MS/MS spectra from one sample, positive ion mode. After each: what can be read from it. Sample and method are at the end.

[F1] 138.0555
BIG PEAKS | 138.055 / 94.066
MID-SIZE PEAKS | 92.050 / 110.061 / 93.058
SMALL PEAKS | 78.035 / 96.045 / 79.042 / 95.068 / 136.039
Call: The ion is C7H8NO2+. Class: Pyridines and derivatives. Retention time: 15 s.
Peak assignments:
138.055 C7H8NO2+ (precursor)
110.061 C6H8NO+ loss of CO
96.045 C5H6NO+ loss of C2H2O
94.066 C6H8N+ loss of CO2
93.058 C6H7N+•
92.050 C6H6N+ loss of CH2O2
78.035 C5H4N+ loss of C2H4O2

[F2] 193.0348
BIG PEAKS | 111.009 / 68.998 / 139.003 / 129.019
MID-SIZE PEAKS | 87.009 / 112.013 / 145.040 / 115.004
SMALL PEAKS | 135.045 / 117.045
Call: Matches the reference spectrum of Citric acid. Formula C6H8O7, ion [M+H]+, structure O=C(O)CC(O)(CC(=O)O)C(=O)O. Compound class: Organic acids and derivatives > Carboxylic acids and derivatives. Retention time: 20 s.
Peak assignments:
129.019 C5H5O4+ loss of CH2O2 + H2O
115.004 C4H3O4+ loss of C2H6O3
111.009 C5H3O3+ loss of CH6O4
87.009 C3H3O3+
68.998 C3HO2+

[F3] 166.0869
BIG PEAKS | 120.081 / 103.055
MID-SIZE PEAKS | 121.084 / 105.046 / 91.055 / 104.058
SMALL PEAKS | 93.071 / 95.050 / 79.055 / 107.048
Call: [M+H]+ of Phenylalanine (C9H11NO2); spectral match. NC(Cc1ccccc1)C(=O)O. (Organic acids and derivatives > Carboxylic acids and derivatives). Retention time: 30 s.
Peak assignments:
120.081 C8H10N+ phenylalanine immonium
103.055 C8H7+ loss of CH5NO2
95.050 C6H7O+ loss of C3H5NO
93.071 C7H9+ loss of C2H3NO2
91.055 C7H7+ benzyl/tropylium
79.055 C6H7+ loss of C3H5NO2

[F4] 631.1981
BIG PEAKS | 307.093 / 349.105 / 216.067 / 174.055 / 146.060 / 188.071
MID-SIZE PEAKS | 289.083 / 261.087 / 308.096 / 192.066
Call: Ion C26H35N2O16+, likely [M+H]+ of C26H34N2O16; structure open. Retention time: 38 s.
Structure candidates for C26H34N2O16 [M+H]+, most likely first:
O=C(O)CC(NC(=O)CC1C(=O)N(C2OC(CO)C(OC3OC(CO)C(O)C(O)C3O)C(O)C2O)c2ccccc21)C(=O)O 0.10
O=C(O)CC(NC(=O)Cc1cn(C2OC(CO)C(O)C(O)C2OC2OC(CO)C(O)C(O)C2O)c2cccc(O)c12)C(=O)O (in silico) 0.03
other 0.87
Peak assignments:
349.105 C16H17N2O7+
307.093 C14H15N2O6+
289.083 C14H13N2O5+
261.087 C10H15NO7+•
216.067 C12H10NO3+
192.066 C10H10NO3+
188.071 C11H10NO2+
146.060 C9H8NO+

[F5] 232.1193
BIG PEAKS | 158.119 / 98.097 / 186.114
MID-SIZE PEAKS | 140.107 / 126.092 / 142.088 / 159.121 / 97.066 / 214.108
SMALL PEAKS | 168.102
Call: Ion C10H18NO5+, likely [M+H]+ of C10H17NO5; structure open. Class: Carboxylic acids and derivatives. Retention time: 45 s.
Peak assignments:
214.108 C10H16NO4+ loss of H2O
186.114 C9H16NO3+ loss of CH2O2
168.102 C9H14NO2+ loss of CH2O2 + H2O
158.119 C8H16NO2+ loss of C2H2O3
142.088 C7H12NO2+ loss of C3H6O3
140.107 C8H14NO+ loss of C2H4O4
126.092 C7H12NO+
98.097 C6H12N+
97.066 C6H9O+

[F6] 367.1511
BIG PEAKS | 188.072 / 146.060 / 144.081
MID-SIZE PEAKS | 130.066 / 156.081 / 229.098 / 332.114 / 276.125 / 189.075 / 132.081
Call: [M+H]+ of C17H22N2O7. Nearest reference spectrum 1-beta-D-Glucopyranosyl-L-tryptophan, c12ccccc1n(C1OC(CO)C(O)C(O)C1O)cc2CC(N)C(=O)O; the fit is partial, so an isomer is as likely. Retention time: 50 s.
Peak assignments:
332.114 C17H18NO6+ loss of H2O + NH3
276.125 C15H18NO4+ loss of C2H5NO3
229.098 C13H13N2O2+
188.072 C11H10NO2+
156.081 C11H10N+
146.060 C9H8NO+
144.081 C10H10N+
132.081 C9H10N+
130.066 C9H8N+

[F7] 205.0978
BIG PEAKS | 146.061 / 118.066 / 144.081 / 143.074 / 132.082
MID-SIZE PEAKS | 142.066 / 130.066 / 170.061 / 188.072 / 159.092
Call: Level 2: Tryptophan | C11H12N2O2 | [M+H]+ | NC(Cc1c[nH]c2ccccc12)C(=O)O. (Indoles and derivatives). Retention time: 54 s.
Peak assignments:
188.072 C11H10NO2+ loss of NH3
170.061 C11H8NO+ loss of H2O + NH3
159.092 C10H11N2+ tryptophan immonium
146.061 C9H8NO+ loss of C2H5NO
144.081 C10H10N+ loss of CH3NO2
143.074 C10H9N+•
142.066 C10H8N+ loss of CH5NO2
132.082 C9H10N+ loss of C2H3NO2
130.066 C9H8N+ indolylmethyl (quinolinium)
118.066 C8H8N+ loss of C3H5NO2

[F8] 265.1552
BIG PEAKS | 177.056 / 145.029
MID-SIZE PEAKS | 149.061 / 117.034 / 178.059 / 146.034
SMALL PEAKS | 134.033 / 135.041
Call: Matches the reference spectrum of Feruloylputrescine. Formula C14H20N2O3, ion [M+H]+, structure COc1cc(C=CC(=O)NCCCCN)ccc1O. Retention time: 64 s.
Peak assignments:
177.056 C10H9O3+ feruloyl acylium
149.061 C9H9O2+
145.029 C9H5O2+
117.034 C8H5O+

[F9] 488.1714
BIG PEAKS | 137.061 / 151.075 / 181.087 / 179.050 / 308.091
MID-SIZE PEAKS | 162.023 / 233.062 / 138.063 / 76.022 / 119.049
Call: Ion C20H30N3O9S+, likely [M+H]+ of C20H29N3O9S; structure open. Class: Carboxylic acids and derivatives. Retention time: 72 s.
Structure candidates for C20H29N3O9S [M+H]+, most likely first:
COc1cc(C(CCO)SCC(NC(=O)CCC(N)C(=O)O)C(=O)NCC(=O)O)ccc1O (in silico) 0.18
COc1cc(CC(CO)SCC(NC(=O)CCC(N)C(=O)O)C(=O)NCC(=O)O)ccc1O 0.06
other 0.76
Peak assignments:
181.087 C10H13O3+
162.023 C5H8NO3S+
137.061 C8H9O2+
119.049 C6H5N3+•
76.022 C2H6NS+

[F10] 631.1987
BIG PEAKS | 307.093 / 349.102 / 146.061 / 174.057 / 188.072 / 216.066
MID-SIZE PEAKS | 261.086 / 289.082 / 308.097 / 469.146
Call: Ion C26H35N2O16+, likely [M+H]+ of C26H34N2O16; structure open. Retention time: 79 s.
Structure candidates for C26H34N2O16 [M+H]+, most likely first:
O=C(O)CC(NC(=O)CC1C(=O)N(C2OC(CO)C(OC3OC(CO)C(O)C(O)C3O)C(O)C2O)c2ccccc21)C(=O)O 0.10
O=C(O)CC(NC(=O)Cc1cn(C2OC(CO)C(O)C(O)C2OC2OC(CO)C(O)C(O)C2O)c2cccc(O)c12)C(=O)O (in silico) 0.03
other 0.87
Peak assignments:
349.102 C13H19NO10+•
307.093 C14H15N2O6+
289.082 C14H13N2O5+
261.086 C10H15NO7+•
216.066 C12H10NO3+
188.072 C11H10NO2+
174.057 C10H8NO2+
146.061 C9H8NO+

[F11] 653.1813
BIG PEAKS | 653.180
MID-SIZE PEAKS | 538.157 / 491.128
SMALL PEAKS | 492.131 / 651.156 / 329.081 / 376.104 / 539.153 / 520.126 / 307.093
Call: Ion C26H34N2NaO16+, likely [M+Na]+ of C26H34N2O16; structure open. This ion alone may not settle the call. Retention time: 81 s.
Peak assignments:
653.180 C26H34N2NaO16+ (precursor)
376.104 C18H18NO8+
307.093 C14H15N2O6+

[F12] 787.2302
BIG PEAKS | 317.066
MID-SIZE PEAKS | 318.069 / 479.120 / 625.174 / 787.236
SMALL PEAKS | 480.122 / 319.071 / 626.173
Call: The ion is C34H43O21+. Class: Flavonoids. Retention time: 109 s.
Structure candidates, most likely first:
COc1cc(-c2oc3cc(OC4OC(COC5OC(C)C(O)C(O)C5O)C(O)C(O)C4O)cc(O)c3c(=O)c2OC2OC(CO)C(O)C(O)C2O)ccc1O as [M+H]+ 0.12
COc1cc(-c2oc3cc(OC4OC(CO)C(O)C(O)C4O)cc(O)c3c(=O)c2OC2OC(COC3OC(C)C(O)C(O)C3O)C(O)C(O)C2O)ccc1O as [M+H]+ 0.08
COc1ccc(-c2oc3cc(OC4OC(CO)C(O)C(O)C4O)cc(O)c3c(=O)c2OC2OC(COC3OC(C)C(O)C(O)C3O)C(O)C(O)C2O)cc1O as [M+H]+ 0.07
COc1cc(-c2[o+]c3cc(O)cc(OC4OC(CO)C(O)C(O)C4O)c3cc2OC2OC(COC3OC(C)C(O)C(O)C3O)C(O)C(O)C2O)cc(O)c1O as [M]+ 0.07
other 0.66
Peak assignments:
787.236 C34H43O21+ (precursor)
479.120 C22H23O12+
317.066 C16H13O7+

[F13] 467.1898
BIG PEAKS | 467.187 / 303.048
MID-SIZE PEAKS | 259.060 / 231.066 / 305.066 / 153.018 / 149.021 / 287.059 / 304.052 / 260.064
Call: Not annotated. Retention time: 115 s.

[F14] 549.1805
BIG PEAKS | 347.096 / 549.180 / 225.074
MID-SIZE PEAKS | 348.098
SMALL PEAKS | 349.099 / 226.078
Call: Ion C21H34NaO15+, likely [M+Na]+ of C21H34O15; structure open. Retention time: 117 s.
Peak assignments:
549.180 C21H34NaO15+ (precursor)
347.096 C12H20NaO10+
225.074 C9H14NaO5+

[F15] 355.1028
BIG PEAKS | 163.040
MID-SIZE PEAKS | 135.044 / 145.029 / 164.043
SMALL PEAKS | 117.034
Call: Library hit: Chlorogenic Acid; C16H18O9; [M+H]+; O=C(C=Cc1ccc(O)c(O)c1)OC1CC(O)(C(=O)O)CC(O)C1O. Ambiguous: Cryptochlorogenic acid (O=C(C=Cc1ccc(O)c(O)c1)OC1C(O)CC(O)(C(=O)O)CC1O) fits too. Retention time: 124 s.
Peak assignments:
163.040 C9H7O3+
145.029 C9H5O2+
135.044 C8H7O2+
117.034 C8H5O+

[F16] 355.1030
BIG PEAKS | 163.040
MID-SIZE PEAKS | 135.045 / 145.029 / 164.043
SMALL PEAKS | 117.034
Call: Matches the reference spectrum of Chlorogenic Acid. Formula C16H18O9, ion [M+H]+, structure O=C(C=Cc1ccc(O)c(O)c1)OC1CC(O)(C(=O)O)CC(O)C1O. Ambiguous: Cryptochlorogenic acid (O=C(C=Cc1ccc(O)c(O)c1)OC1C(O)CC(O)(C(=O)O)CC1O) fits too. Retention time: 126 s.
Peak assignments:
163.040 C9H7O3+
145.029 C9H5O2+
135.045 C8H7O2+
117.034 C8H5O+

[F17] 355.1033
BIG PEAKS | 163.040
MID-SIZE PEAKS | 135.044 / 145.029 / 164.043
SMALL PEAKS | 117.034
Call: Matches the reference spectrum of Chlorogenic Acid. Formula C16H18O9, ion [M+H]+, structure O=C(C=Cc1ccc(O)c(O)c1)OC1CC(O)(C(=O)O)CC(O)C1O. The spectrum does not separate it from Cryptochlorogenic acid (O=C(C=Cc1ccc(O)c(O)c1)OC1C(O)CC(O)(C(=O)O)CC1O). Belongs to Organic oxygen compounds > Organooxygen compounds. Retention time: 127 s.
Peak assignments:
163.040 C9H7O3+
145.029 C9H5O2+
135.044 C8H7O2+
117.034 C8H5O+

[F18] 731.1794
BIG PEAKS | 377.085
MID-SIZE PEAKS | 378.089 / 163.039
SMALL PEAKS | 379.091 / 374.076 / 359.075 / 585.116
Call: The ion is C32H36NaO18+. Class: Organooxygen compounds. Retention time: 128 s.
Peak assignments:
377.085 C16H18NaO9+
163.039 C9H7O3+

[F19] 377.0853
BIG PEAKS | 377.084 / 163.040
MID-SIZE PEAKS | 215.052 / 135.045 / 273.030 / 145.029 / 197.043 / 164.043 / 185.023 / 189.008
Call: [M+Na]+ of C16H18O9: Chlorogenic Acid, O=C(C=Cc1ccc(O)c(O)c1)OC1CC(O)(C(=O)O)CC(O)C1O, or an isomer much like it. Retention time: 129 s.
Structure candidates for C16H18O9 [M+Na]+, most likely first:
Chlorogenic Acid, O=C(C=Cc1ccc(O)c(O)c1)OC1CC(O)(C(=O)O)CC(O)C1O 0.43
Cryptochlorogenic acid, O=C(C=Cc1ccc(O)c(O)c1)OC1C(O)CC(O)(C(=O)O)CC1O 0.13
1-Caffeoylquinic acid, O=C(C=Cc1ccc(O)c(O)c1)OC1(C(=O)O)CC(O)C(O)C(O)C1 0.05
other 0.39
Peak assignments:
377.084 C16H18NaO9+ (precursor)
197.043 C7H10NaO5+
163.040 C9H7O3+
145.029 C9H5O2+
135.045 C8H7O2+

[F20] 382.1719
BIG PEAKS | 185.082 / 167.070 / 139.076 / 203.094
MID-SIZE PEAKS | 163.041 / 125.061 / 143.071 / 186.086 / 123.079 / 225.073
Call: Ion C15H28NO10+, likely [M+NH4]+ of C15H24O10; structure open. Retention time: 131 s.
Peak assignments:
185.082 C9H13O4+
167.070 C9H11O3+
163.041 C9H7O3+
143.071 C7H11O3+
139.076 C8H11O2+
125.061 C7H9O2+

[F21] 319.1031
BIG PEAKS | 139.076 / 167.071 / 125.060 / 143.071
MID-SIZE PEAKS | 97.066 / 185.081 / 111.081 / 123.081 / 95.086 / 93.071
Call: Formula C13H18O9 ([M+H]+), rings plus double bonds: 5. No structure assigned. Retention time: 191 s.
Peak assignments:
185.081 C9H13O4+
167.071 C9H11O3+
143.071 C7H11O3+
139.076 C8H11O2+
125.060 C7H9O2+
123.081 C8H11O+
111.081 C7H11O+
97.066 C6H9O+
95.086 C7H11+
93.071 C7H9+

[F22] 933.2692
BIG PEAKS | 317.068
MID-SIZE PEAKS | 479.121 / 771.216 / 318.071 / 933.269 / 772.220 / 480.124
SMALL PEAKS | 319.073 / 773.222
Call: Level 2: Petunidin-3-coumaroyl rutinoside-5-glucoside | C43H49O23 | [M]+ | COc1cc(-c2[o+]c3cc(O)cc(OC4OC(CO)C(O)C(O)C4O)c3cc2OC2OC(COC3OC(C)C(OC(=O)C=Cc4ccc(O)cc4)C(O)C3O)C(O)C(O)C2O)cc(O)c1O A positional isomer or stereoisomer could give the same spectrum. Compound class: Flavonoids. Retention time: 221 s.
Peak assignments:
933.269 C43H49O23+ (precursor)
771.216 C37H39O18+
479.121 C22H23O12+
317.068 C16H13O7+

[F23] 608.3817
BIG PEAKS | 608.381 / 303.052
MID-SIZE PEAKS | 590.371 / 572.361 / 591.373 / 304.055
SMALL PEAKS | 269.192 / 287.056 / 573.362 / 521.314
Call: Formula only (level 4): ion C33H54NO9+; adduct uncertain. Retention time: 224 s.
Peak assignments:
608.381 C33H54NO9+ (precursor)
590.371 C33H52NO8+ loss of H2O
572.361 C33H50NO7+ loss of 2 H2O
303.052 C15H11O7+
287.056 C15H11O6+
269.192 C19H25O+

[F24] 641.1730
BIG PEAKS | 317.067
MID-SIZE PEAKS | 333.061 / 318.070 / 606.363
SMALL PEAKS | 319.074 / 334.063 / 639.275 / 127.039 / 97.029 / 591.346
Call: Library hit: RH-Mpap; C28H32O17; [M+H]+; COc1cc(O)c2c(=O)c(OC3OC(CO)C(O)C(O)C3OC3OC(CO)C(O)C(O)C3O)c(-c3ccc(O)c(O)c3)oc2c1. Ambiguous: Isorhamnetin-3,7-di-O-glucoside (COc1cc(-c2oc3cc(OC4OC(CO)C(O)C(O)C4O)cc(O)c3c(=O)c2OC2OC(CO)C(O)C(O)C2O)ccc1O) fits too. Retention time: 228 s.
Peak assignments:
317.067 C16H13O7+
97.029 C5H5O2+

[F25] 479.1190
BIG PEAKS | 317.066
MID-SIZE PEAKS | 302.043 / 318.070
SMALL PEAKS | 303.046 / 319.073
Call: The ion is C22H23O12+. Retention time: 239 s.
Peak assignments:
317.066 C16H13O7+
302.043 C15H10O7+•

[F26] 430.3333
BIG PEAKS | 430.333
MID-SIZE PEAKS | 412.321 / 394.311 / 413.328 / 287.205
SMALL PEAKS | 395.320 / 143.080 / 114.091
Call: Ion C27H44NO3+, likely [M+H]+ of C27H43NO3; structure open. Class: Steroids and steroid derivatives. Retention time: 257 s.
Structure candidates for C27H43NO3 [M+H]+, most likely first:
CC1CCC2(NC1)OC1CC3C4C(O)C=C5CC(O)CCC5(C)C4CCC3(C)C1C2C 0.38
Peiminine, CC1CCC2N(C1)CC1C3CC4C(CC(=O)C5CC(O)CCC54C)C3CCC1C2(C)O 0.04
other 0.58
Peak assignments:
430.333 C27H44NO3+ (precursor)
412.321 C27H42NO2+ loss of H2O
395.320 C27H41NO+•
394.311 C27H40NO+ loss of 2 H2O
114.091 C6H12NO+

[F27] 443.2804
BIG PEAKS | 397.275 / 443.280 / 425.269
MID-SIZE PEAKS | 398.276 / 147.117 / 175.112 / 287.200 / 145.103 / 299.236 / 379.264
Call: The ion is C27H39O5+. Retention time: 265 s.
Peak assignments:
443.280 C27H39O5+ (precursor)
425.269 C27H37O4+ loss of H2O
397.275 C26H37O3+ loss of CH2O2
379.264 C26H35O2+ loss of CH2O2 + H2O
175.112 C12H15O+
147.117 C11H15+
145.103 C11H13+

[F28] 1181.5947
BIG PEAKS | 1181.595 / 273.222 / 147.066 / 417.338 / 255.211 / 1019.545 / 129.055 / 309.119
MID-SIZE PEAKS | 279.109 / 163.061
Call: The ion is C56H93O26+. Retention time: 281 s.
Peak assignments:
1181.595 C56H93O26+ (precursor)
1019.545 C50H83O21+
417.338 C27H45O3+
309.119 C12H21O9+
279.109 C11H19O8+
273.222 C19H29O+
255.211 C19H27+
163.061 C6H11O5+
147.066 C6H11O4+
129.055 C6H9O3+

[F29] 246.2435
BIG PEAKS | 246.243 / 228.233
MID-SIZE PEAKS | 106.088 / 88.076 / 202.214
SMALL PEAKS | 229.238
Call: The ion is C14H32NO2+. Class: Fatty Acyls. Retention time: 304 s.
Peak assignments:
246.243 C14H32NO2+ (precursor)
228.233 C14H30NO+ loss of H2O

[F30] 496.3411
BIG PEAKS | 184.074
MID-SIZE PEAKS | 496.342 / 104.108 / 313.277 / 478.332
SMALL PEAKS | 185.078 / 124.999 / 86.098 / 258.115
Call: Lipid: LPC 16:0 (C24H50NO7P, [M+H]+). The spectrum gives chain length, not branching or attachment site. Retention time: 420 s.
Peak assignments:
496.342 C24H51NO7P+ (precursor)
478.332 C24H49NO6P+ loss of H2O
184.074 C5H15NO4P+
104.108 C5H14NO+

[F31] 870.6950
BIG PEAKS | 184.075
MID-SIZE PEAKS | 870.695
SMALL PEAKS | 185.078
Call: Ion C50H97NO8P+, likely [M+H]+ of C50H96NO8P; structure open. Class: Glycerophospholipids. Retention time: 583 s.
Peak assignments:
870.695 C50H97NO8P+ (precursor)
184.075 C5H15NO4P+

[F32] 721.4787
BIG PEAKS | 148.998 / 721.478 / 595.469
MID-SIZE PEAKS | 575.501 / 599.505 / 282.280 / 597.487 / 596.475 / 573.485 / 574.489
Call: Ion C39H71NaO8P+, likely [M+Na]+ of C39H71O8P; structure open. Class: Glycerophospholipids. Retention time: 624 s.
Structure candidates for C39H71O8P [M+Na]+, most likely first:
CCC=CCC=CCC=CCCCCCCCC(=O)OC(COC(=O)CCCCCCCCCCCCCCC)COP(=O)(O)OCC 0.30
CCC=CCC=CCC=CCCCCCCCC(=O)OCC(COP(=O)(O)OCC)OC(=O)CCCCCCCCCCCCCCC (in silico) 0.06
CCCCC=CCCCCCCCC(=O)OCC(COP(=O)(O)OCC)OC(=O)CCCCCCCCCC=CCC=CCCCCC 0.05
other 0.59
Peak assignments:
721.478 C39H71NaO8P+ (precursor)
599.505 C37H68NaO4+
597.487 C37H66NaO4+
148.998 C2H7NaO4P+

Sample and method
Source given for the study: food metagenome
MS platform: maXis
Extract: ethanol
Method: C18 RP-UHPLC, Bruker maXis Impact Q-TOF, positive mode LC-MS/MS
Material: food and beverage
Title: Global Foodomics dataset 3500
MassIVE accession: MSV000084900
